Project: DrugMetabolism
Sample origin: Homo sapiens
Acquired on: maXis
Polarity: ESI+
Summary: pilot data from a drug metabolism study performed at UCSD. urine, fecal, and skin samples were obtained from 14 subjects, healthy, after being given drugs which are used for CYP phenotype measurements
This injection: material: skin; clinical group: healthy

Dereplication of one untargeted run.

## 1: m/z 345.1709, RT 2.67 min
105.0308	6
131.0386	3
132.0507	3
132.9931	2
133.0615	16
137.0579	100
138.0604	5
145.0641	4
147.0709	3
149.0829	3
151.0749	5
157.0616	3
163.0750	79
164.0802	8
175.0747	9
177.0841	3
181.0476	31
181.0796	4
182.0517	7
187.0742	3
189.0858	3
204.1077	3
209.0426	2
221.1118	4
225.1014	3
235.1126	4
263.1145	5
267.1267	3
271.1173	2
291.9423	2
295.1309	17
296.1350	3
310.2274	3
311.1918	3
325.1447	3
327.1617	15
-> Ion formula C20H25O5+; adduct and structure open. Likely class: Dibenzylbutane lignans. (p = 1.00)

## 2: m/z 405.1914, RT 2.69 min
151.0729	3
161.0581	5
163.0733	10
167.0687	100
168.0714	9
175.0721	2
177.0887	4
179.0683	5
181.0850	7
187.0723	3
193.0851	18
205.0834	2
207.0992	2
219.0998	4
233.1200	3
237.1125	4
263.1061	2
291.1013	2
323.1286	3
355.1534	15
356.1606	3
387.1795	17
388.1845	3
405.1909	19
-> Ion formula C22H29O7+; adduct and structure open. (p = 1.00)

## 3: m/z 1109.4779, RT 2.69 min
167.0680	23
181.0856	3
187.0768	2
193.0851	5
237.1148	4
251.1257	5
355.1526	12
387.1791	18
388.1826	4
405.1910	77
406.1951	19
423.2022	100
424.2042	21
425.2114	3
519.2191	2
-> Fragment formulas: 423.2022 C22H31O8+, 387.1791 C22H27O6+, 167.0680 C9H11O3+. Ion formula C54H77O24+; adduct and structure open. Likely class: Lignan glycosides. (p = 1.00).
Candidates for C27H38O12 [2M+H]+, with the chance of each: Ssioriside, COc1cc(CC(CO)C(COC2OCC(O)C(O)C2O)Cc2cc(OC)c(O)c(OC)c2)cc(OC)c1O: 0.30 | none of these: 0.70

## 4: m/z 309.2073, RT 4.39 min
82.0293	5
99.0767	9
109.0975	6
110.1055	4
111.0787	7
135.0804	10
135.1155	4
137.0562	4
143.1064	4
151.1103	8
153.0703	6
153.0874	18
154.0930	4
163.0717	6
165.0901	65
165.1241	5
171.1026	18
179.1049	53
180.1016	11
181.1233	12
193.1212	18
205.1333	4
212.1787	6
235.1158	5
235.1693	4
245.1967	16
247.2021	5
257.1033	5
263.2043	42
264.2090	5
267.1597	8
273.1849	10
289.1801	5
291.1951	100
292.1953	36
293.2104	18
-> Fragment formulas: 291.1951 C18H27O3+, 179.1049 C11H15O2+, 165.0901 C10H13O2+. Ion formula C18H29O4+; adduct and structure open. (p = 1.00)

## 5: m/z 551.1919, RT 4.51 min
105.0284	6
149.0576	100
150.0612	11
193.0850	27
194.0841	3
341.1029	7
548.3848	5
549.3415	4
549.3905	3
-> Peaks explained: 193.0850 C11H13O3+, 149.0576 C9H9O2+. Likely formula C30H30O10 ([M+H]+, ion C30H31O10+). Likely class: Benzene and substituted derivatives. (p = 0.98).
Candidates for C30H30O10 [M+H]+, with the chance of each: O=C(OCCOCCOC(=O)c1ccccc1C(=O)OCCOCCOC(=O)c1ccccc1)c1ccccc1 (in silico): 0.22 | none of these: 0.78

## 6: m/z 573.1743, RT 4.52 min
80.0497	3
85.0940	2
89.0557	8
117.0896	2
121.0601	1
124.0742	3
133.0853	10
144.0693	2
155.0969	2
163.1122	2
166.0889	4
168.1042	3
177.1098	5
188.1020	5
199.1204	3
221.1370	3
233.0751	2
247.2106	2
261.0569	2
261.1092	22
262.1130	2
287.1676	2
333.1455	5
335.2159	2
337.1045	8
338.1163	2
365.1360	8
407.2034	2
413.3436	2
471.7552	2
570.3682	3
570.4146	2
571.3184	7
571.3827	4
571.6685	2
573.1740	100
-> Likely formula C30H30O10 ([M+Na]+, ion C30H30NaO10+). Likely class: Benzene and substituted derivatives. Another ion of the same compound would help confirm this. (p = 0.92)

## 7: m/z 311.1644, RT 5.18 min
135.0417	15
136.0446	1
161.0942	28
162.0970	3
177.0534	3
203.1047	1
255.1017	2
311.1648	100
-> Fragments: 255.1017 C16H15O3+, 203.1047 C13H15O2+, 177.0534 C10H9O3+, 161.0942 C11H13O+. [M+H]+ of Avobenzone (C20H22O3); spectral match. COc1ccc(C(=O)CC(=O)c2ccc(C(C)(C)C)cc2)cc1. Compound class: Phenylpropanoids and polyketides > Linear 1,3-diarylpropanoids.

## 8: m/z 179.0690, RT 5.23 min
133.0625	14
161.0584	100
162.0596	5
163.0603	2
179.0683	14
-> Ion formula C10H11O3+; adduct and structure open. Likely class: Cinnamic acids and derivatives. May be an in-source fragment. (p = 1.00)

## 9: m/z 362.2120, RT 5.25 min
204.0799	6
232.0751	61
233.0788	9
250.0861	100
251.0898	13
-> [M+H]+, C24H27NO2, CCCCC(CC)COC(=O)C(C#N)=C(c1ccccc1)c1ccccc1, Octocrylene [level 2]. Compound class: Benzene and substituted derivatives.

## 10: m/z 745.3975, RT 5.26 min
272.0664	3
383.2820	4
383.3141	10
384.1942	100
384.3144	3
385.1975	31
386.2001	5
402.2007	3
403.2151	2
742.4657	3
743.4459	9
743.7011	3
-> Ion formula C48H54N2NaO4+; adduct and structure open. Likely class: Benzene and substituted derivatives. (p = 0.92)

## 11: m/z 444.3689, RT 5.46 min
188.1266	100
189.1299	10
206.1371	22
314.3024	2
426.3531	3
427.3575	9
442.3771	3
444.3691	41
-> Peaks explained: 206.1371 C9H20NO4+, 188.1266 C9H18NO3+. Likely formula C25H49NO5 ([M+H]+, ion C25H50NO5+). Likely class: Fatty Acyls. (p = 0.99).
Candidates for C25H49NO5 [M+H]+, with the chance of each: CCCCCCCCCCCCCCCC(=O)OCCCNC(=O)C(O)C(C)(C)CO (in silico): 0.21 | CCCCCCCCCCCCCCCC(=O)OCC(C)(C)C(O)C(=O)NCCCO: 0.06 | none of these: 0.73

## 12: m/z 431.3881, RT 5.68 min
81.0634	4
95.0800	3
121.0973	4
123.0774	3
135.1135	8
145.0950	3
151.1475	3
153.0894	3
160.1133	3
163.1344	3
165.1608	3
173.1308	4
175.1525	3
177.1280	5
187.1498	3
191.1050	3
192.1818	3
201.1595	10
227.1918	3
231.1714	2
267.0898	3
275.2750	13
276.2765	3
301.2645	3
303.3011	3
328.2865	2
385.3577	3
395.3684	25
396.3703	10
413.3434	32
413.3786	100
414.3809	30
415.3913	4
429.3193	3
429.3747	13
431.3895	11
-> Ion formula C29H51O2+; adduct and structure open. (p = 0.92)
